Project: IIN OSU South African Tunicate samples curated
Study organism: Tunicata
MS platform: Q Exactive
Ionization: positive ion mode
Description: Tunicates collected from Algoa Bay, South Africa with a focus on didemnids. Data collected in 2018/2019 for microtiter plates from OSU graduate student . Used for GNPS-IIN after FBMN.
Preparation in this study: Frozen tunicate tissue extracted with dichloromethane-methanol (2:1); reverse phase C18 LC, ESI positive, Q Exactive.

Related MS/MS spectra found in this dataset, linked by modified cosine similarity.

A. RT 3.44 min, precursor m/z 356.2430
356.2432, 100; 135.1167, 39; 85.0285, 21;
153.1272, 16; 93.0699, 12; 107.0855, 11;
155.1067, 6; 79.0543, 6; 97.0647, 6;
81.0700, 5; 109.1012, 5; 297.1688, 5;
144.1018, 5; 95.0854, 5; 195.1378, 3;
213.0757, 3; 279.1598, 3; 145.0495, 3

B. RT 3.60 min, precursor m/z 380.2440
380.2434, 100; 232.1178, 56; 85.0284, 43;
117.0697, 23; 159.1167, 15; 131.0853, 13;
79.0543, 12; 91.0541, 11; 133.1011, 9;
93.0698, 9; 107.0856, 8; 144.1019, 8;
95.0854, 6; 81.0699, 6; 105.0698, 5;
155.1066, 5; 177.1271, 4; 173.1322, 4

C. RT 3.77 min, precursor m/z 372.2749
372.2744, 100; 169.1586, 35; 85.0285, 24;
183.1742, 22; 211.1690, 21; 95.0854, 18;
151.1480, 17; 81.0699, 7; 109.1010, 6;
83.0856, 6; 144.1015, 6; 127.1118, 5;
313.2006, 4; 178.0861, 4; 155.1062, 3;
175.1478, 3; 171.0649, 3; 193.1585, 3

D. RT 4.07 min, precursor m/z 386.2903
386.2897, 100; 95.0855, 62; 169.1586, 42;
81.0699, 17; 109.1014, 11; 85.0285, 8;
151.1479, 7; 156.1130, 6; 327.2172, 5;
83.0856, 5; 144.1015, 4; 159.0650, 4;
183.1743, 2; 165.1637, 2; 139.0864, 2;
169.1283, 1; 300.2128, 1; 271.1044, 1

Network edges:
C vs A: delta m/z 16.0319, +CH4
D vs C: delta m/z 14.0154, +CH2
B vs A: delta m/z 24.0010, +C2

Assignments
C: CAR 13:1;O, C20H37NO5, [M+H]+; acylcarnitine by its class-specific fragments.
A: Level 3: CAR 12:2;O | C19H33NO5 | [M+H]+.
D: The ion is C21H40NO5+.
B: Lipid: CAR 14:4;O (C21H33NO5, [M+H]+).
